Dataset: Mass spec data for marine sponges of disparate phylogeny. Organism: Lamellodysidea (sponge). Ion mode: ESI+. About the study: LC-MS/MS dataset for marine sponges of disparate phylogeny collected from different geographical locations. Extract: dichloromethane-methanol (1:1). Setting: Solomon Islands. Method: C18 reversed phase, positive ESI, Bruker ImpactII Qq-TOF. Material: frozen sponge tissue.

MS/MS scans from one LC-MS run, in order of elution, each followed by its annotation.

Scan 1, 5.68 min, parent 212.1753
70.0656 4 C4H8N+
93.0699 4 C7H9+
96.0808 3 C6H10N+
109.1013 5 C8H13+
126.1273 4 C8H16N+
152.1427 35 C10H18N+
153.1464 4
170.1532 50 C10H20NO+
171.1568 5
212.1748 100 C11H22N3O+ precursor
Interpretation: Likely formula C11H21N3O ([M+H]+, ion C11H22N3O+). (p = 0.78)

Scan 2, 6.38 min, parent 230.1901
92.0496 48 C6H6N+
93.0572 47 C6H7N+•
106.0649 74 C7H8N+
120.0805 21
132.0802 29
148.1121 21
190.1581 100
209.1948 22
223.1923 56
230.1895 40
Interpretation: The ion is C16H24N+. (p = 0.97)

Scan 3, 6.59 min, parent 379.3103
92.0498 38 C6H6N+
93.0572 26 C6H7N+•
106.0654 50 C7H8N+
120.0805 49
132.0803 31
134.0962 20
148.1117 23
190.1582 100
284.7340 19
379.3098 78 C26H39N2+ precursor
Interpretation: The ion is C26H39N2+. Another ion of the same compound would help confirm this. (p = 0.91)

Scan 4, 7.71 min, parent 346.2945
92.0494 26 C6H6N+
93.0573 20 C6H7N+•
106.0649 31 C7H8N+
118.0648 25 C8H8N+
130.0647 24
132.0800 41
202.1581 19
216.1739 22
230.1893 100
346.2939 23 C19H40NO4+ precursor
Interpretation: Formula only (level 4): ion C19H40NO4+; adduct uncertain.

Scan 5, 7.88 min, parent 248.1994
92.0496 43 C6H6N+
93.0573 48 C6H7N+•
106.0651 60 C7H8N+
117.0570 44 C8H7N+•
118.0646 46 C8H8N+
130.0648 52
132.0803 86
146.0960 26
216.1737 33
230.1895 100
Interpretation: Likely formula C16H25NO ([M+H]+, ion C16H26NO+). (p = 0.73)

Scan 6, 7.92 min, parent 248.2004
92.0498 43 C6H6N+
93.0573 52 C6H7N+•
106.0651 59 C7H8N+
117.0571 43 C8H7N+•
118.0647 43 C8H8N+
130.0649 49
132.0803 90
146.0960 25
216.1740 35
230.1897 100
Interpretation: Likely formula C16H25NO ([M+H]+, ion C16H26NO+). (p = 0.73)

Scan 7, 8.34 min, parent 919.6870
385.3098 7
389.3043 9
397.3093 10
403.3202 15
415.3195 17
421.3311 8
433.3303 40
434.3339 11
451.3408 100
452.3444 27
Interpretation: Unknown.

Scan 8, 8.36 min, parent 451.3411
95.0857 43 C7H11+
109.1012 32 C8H13+
230.1896 67
367.2986 36 C26H39O+
385.3094 38 C26H41O2+
389.3038 67 C25H41O3+
397.3096 62 C27H41O2+
415.3196 100 C27H43O3+
416.3233 29
433.3304 90 C27H45O4+
Interpretation: The ion is C27H47O5+. (p = 1.00)

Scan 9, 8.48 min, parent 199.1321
79.0547 18 C6H7+
93.0702 18 C7H9+
97.0283 16 C5H5O2+
111.0439 17 C6H7O2+
121.0644 16 C8H9O+
121.1010 28 C9H13+
131.0851 23 C10H11+
149.0954 60 C10H13O+
167.1060 33 C10H15O2+
181.1216 100 C11H17O2+
Interpretation: The ion is C11H19O3+. (p = 1.00)

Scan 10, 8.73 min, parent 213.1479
92.0499 26
93.0573 22
106.0652 29
111.0438 81 C6H7O2+
125.0595 36 C7H9O2+
130.0645 20
132.0806 32
135.1163 21 C10H15+
163.1111 23 C11H15O+
181.1217 100 C11H17O2+
Interpretation: Likely formula C12H20O3 ([M+H]+, ion C12H21O3+). (p = 0.94)

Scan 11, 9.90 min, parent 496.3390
86.0969 15 C5H12N+
92.0499 6 C6H6N+
104.1070 48 C5H14NO+
106.0656 5 C7H8N+
124.9996 14 C2H6O4P+
184.0729 100 C5H15NO4P+
185.0761 5
216.1742 6
230.1897 20
496.3396 88 C24H51NO7P+ precursor
Interpretation: lysophosphatidylcholine; LPC 16:0; C24H50NO7P; [M+H]+.

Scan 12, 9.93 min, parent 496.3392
86.0970 15 C5H12N+
104.1071 55 C5H14NO+
125.0001 16 C2H6O4P+
132.0810 6
184.0729 100 C5H15NO4P+
185.0763 7
202.1577 5
216.1747 6
230.1904 22
496.3399 88 C24H51NO7P+ precursor
Interpretation: lysophosphatidylcholine; LPC 16:0; C24H50NO7P; [M+H]+.

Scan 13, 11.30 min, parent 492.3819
106.0657 5 C7H8N+
109.0050 5 C2H6O3P+
118.0644 5 C8H8N+
132.0810 6
150.0673 70
168.0779 92 C5H15NO3P+
202.1578 7
216.1728 7
230.1901 24
492.3807 100 C26H55NO5P+ precursor
Interpretation: The ion is C26H55NO5P+. (p = 0.99)

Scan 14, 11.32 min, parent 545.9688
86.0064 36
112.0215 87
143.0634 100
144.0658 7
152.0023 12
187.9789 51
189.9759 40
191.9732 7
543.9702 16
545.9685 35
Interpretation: Not annotated.

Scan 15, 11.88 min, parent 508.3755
92.0492 5 C6H6N+
132.0809 6
150.0676 22
168.0781 100 C5H15NO3P+
202.1581 6
216.1738 11
230.1898 34
231.1933 6
242.1128 5
508.3756 59 C26H55NO6P+ precursor
Interpretation: The ion is C26H55NO6P+. Class: Glycerophospholipids. (p = 0.99).
Possible structures for C26H54NO6P [M+H]+ (probability): CCCCCCCCCCCCCCCCCC(=O)OCC(O)COP(=O)([O-])CC[N+](C)(C)C (in silico) 0.14; CCCCCCCCCCCCCCCCOCC(COP(=O)([O-])CC[N+](C)(C)C)OC(C)=O 0.04; none of these 0.82

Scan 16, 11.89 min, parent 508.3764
150.0674 26
168.0779 100 C5H15NO3P+
169.0815 6
216.1734 7
230.1894 16
231.1927 4
490.3657 5 C26H53NO5P+
506.3964 5
508.3755 63 C26H55NO6P+ precursor
Interpretation: The ion is C26H55NO6P+. Class: Glycerophospholipids. (p = 0.99).
Possible structures for C26H54NO6P [M+H]+ (probability): CCCCCCCCCCCCCCCCCC(=O)OCC(O)COP(=O)([O-])CC[N+](C)(C)C (in silico) 0.14; CCCCCCCCCCCCCCCCOCC(COP(=O)([O-])CC[N+](C)(C)C)OC(C)=O 0.04; none of these 0.82

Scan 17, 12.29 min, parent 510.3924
86.0971 14 C5H12N+
104.1073 78 C5H14NO+
105.1108 4
125.0000 22 C2H6O4P+
166.0629 5 C5H13NO3P+
168.0782 4
184.0730 39 C5H15NO4P+
216.1744 4
230.1898 13
510.3916 100 C26H57NO6P+ precursor
Interpretation: [M+H]+ of LPC O-18:0, C26H56NO6P; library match, given at the level the spectrum supports. (ether lysophosphatidylcholine)

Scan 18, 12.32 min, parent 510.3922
86.0970 17 C5H12N+
104.1072 93 C5H14NO+
105.1109 4
125.0000 21 C2H6O4P+
166.0623 8 C5H13NO3P+
184.0731 41 C5H15NO4P+
230.1904 12
510.3918 100 C26H57NO6P+ precursor
Interpretation: Lipid LPC O-18:0 (C26H56NO6P, [M+H]+), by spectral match. (ether lysophosphatidylcholine)

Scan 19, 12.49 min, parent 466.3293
84.0815 6 C5H10N+
98.9845 4 H4O4P+
155.0101 6 C3H8O5P+
230.1896 8
294.3151 48 C20H40N+
295.3183 10
312.3260 14 C20H42NO+
313.3291 3
448.3185 7 C23H47NO5P+
466.3285 100 C23H49NO6P+ precursor
Interpretation: Likely formula C23H48NO6P ([M+H]+, ion C23H49NO6P+). Class: Glycerophospholipids. (p = 0.94).
Possible structures for C23H48NO6P [M+H]+ (probability): CCCCCCCCC=CCCCCCCCCNCCOP(=O)(O)OCC(O)CO (in silico) 0.09; none of these 0.91

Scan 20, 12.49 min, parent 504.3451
95.0857 7 C7H11+
98.9846 8 H4O4P+
173.0207 6 C3H10O6P+
198.0525 6 C5H13NO5P+
216.0634 9 C5H15NO6P+
230.1898 20
289.2890 9 C21H37+
332.3310 12 C23H42N+
350.3409 8 C23H44NO+
504.3447 100 C26H51NO6P+ precursor
Interpretation: Level 4: C26H50NO6P | [M+H]+.

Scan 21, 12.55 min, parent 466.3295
84.0815 5 C5H10N+
98.9846 4 H4O4P+
155.0099 7 C3H8O5P+
230.1901 8
294.3157 57 C20H40N+
295.3185 11
312.3260 15 C20H42NO+
313.3291 3
448.3188 7 C23H47NO5P+
466.3290 100 C23H49NO6P+ precursor
Interpretation: Likely formula C23H48NO6P ([M+H]+, ion C23H49NO6P+). Class: Glycerophospholipids. (p = 0.95).
Possible structures for C23H48NO6P [M+H]+ (probability): CCCCCCCCC=CCCCCCCCCNCCOP(=O)(O)OCC(O)CO (in silico) 0.09; none of these 0.91

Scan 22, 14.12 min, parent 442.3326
69.0705 9 C5H9+
111.1167 8 C8H15+
122.0597 5 C7H8NO+
230.1902 12
272.2002 19 C18H26NO+
351.2274 4
382.3102 58 C26H40NO+
383.3132 14
424.3208 6 C28H42NO2+
442.3309 100 C28H44NO3+ precursor
Interpretation: Likely formula C28H43NO3 ([M+H]+, ion C28H44NO3+). (p = 0.79)

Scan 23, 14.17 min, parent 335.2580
81.0698 3 C6H9+
92.0501 3
107.0862 3 C8H11+
109.0649 33 C7H9O+
132.0807 3
165.1273 5 C11H17O+
230.1899 9
279.1950 6 C17H27O3+
317.2483 3 C21H33O2+
335.2578 100 C21H35O3+ precursor
Interpretation: The ion is C21H35O3+. (p = 0.99)

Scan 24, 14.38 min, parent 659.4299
109.1012 100 C8H13+
119.0855 16 C9H11+
127.1117 13 C8H15O+
145.1012 14 C11H13+
147.0801 17 C10H11O+
149.0956 20 C10H13O+
157.1010 18 C12H13+
581.3990 18
641.4207 20
659.4293 19 C42H59O6+ precursor
Interpretation: Neutral formula C42H58O6 ([M+H]+); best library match Fucoxanthin, SMILES C12(CC(=O)C(C)=CC=CC(C)=CC=CC=C(C)C=CC=C(C)C=C=C3C(C)(C)CC(OC(C)=O)CC3(C)O)OC1(C)CC(O)CC2(C)C. Class: Lipids and lipid-like molecules > Prenol lipids.

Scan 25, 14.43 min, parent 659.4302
109.1013 100 C8H13+
119.0857 15 C9H11+
135.0799 17 C9H11O+
147.0803 19 C10H11O+
149.0960 18 C10H13O+
157.1009 16 C12H13+
159.0802 16 C11H11O+
581.3988 17
641.4202 18
659.4294 21 C42H59O6+ precursor
Interpretation: [M+H]+ of C42H58O6. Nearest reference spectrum Fucoxanthin, CC(=O)OC1CC(C)(C)C(=C=CC(C)=CC=CC(C)=CC=CC=C(C)C=CC=C(C)C(=O)CC23OC2(C)CC(O)CC3(C)C)C(C)(O)C1; the fit is partial, so an isomer is as likely. Compound class: Lipids and lipid-like molecules / Prenol lipids.

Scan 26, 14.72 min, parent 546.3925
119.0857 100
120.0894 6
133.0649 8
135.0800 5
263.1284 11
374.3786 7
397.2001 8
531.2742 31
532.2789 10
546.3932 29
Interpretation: No annotation.

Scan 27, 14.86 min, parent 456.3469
69.0706 9 C5H9+
83.0859 6 C6H11+
122.0596 6 C7H8NO+
230.1890 8
272.2010 18 C18H26NO+
396.3259 54 C27H42NO+
397.3294 14
438.3376 5 C29H44NO2+
456.3465 100 C29H46NO3+ precursor
Interpretation: Likely formula C29H45NO3 ([M+H]+, ion C29H46NO3+). (p = 0.80)

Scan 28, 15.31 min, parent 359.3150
81.0702 10 C6H9+
95.0855 25 C7H11+
97.1014 12 C7H13+
109.1011 16 C8H13+
123.1166 10 C9H15+
267.2673 73 C18H35O+
268.2709 14
285.2778 12 C18H37O2+
341.3044 100 C21H41O3+
342.3073 25
Interpretation: Tentative: MG 18:0 (C21H42O4, [M+H]+). Compound class: monoacylglycerol.

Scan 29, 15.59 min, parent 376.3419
71.0858 11 C5H11+
85.1011 12 C6H13+
95.0854 21 C7H11+
97.1012 10 C7H13+
109.1009 11 C8H13+
267.2672 73 C18H35O+
268.2713 13
341.3040 100 C21H41O3+
342.3078 24
359.3141 27
Interpretation: [M+NH4]+ of C21H42O4. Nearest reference: MG 18:0; the fit is partial. Branching and the place of the chain on the backbone are not determined. Class: monoacylglycerol.

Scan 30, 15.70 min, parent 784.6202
184.0726 100 C5H15NO4P+
381.2959 15
382.3014 4
423.2873 5
425.3018 7 C21H46O6P+
784.6213 13 C45H87NO7P+ precursor
Interpretation: Best ion formula, uncertain: C45H87NO7P+. (p = 0.64)

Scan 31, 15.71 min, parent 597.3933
107.0853 29 C8H11+
109.1011 31 C8H13+
119.0853 45 C9H11+
133.1010 20
145.1008 31 C11H13+
147.1166 100 C11H15+
157.1010 26 C12H13+
159.1167 19 C12H15+
173.1316 35 C13H17+
597.3910 79 C40H53O4+ precursor
Interpretation: The ion is C40H53O4+. Class: Prenol lipids. (p = 1.00)

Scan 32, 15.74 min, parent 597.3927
107.0856 26 C8H11+
109.1011 27 C8H13+
119.0853 46 C9H11+
133.1010 21
145.1008 31 C11H13+
147.1163 100 C11H15+
157.1005 26 C12H13+
159.1161 20 C12H15+
173.1319 33 C13H17+
597.3920 75 C40H53O4+ precursor
Interpretation: The ion is C40H53O4+. Class: Prenol lipids. (p = 1.00)

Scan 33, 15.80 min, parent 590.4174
81.0698 5 C6H9+
95.0856 8 C7H11+
109.1007 6 C8H13+
129.0541 13 C6H9O3+
133.1007 4
449.3976 100 C29H53O3+
450.4013 31
451.4049 5
588.4384 7
590.4168 20 C31H61NO7P+ precursor
Interpretation: The ion is C31H61NO7P+. Class: Glycerophospholipids. (p = 0.95)

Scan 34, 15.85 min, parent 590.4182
81.0698 8 C6H9+
95.0857 13 C7H11+
97.1011 6 C7H13+
109.1010 8 C8H13+
119.0854 6 C9H11+
129.0542 14 C6H9O3+
133.1004 7
449.3982 100 C29H53O3+
450.4013 31
590.4175 20 C31H61NO7P+ precursor
Interpretation: The ion is C31H61NO7P+. Class: Glycerophospholipids. (p = 0.95)

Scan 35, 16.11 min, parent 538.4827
85.0288 80 C4H5O2+
86.0323 4
144.1018 6 C7H14NO2+
536.4097 4
538.4837 100 C33H64NO4+ precursor
Interpretation: The ion is C33H64NO4+. Class: Fatty Acyls. (p = 0.94)

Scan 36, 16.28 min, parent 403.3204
95.0851 10 C7H11+
97.1012 6 C7H13+
98.9841 9
109.1003 8 C8H13+
111.1161 6 C8H15+
155.0098 16
385.3090 100 C26H41O2+
386.3121 29
401.3409 8
403.3179 8 C26H43O3+ precursor
Interpretation: The ion is C26H43O3+. (p = 0.99)

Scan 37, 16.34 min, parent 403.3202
83.0863 6 C6H11+
95.0858 7 C7H11+
98.9843 8
105.0700 6 C8H9+
107.0857 6 C8H11+
109.1014 7 C8H13+
155.0091 19
385.3094 100 C26H41O2+
386.3127 26
403.3168 25 C26H43O3+ precursor
Interpretation: The ion is C26H43O3+. (p = 0.98)

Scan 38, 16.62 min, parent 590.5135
81.0698 6 C6H9+
83.0853 7 C6H11+
85.0285 74 C4H5O2+
95.0856 11 C7H11+
97.1011 7 C7H13+
109.1011 7 C8H13+
144.1015 9
449.3987 11 C29H53O3+
451.4135 12 C29H55O3+
590.5140 100 C37H68NO4+ precursor
Interpretation: Formula only (level 4): ion C37H68NO4+; adduct uncertain.
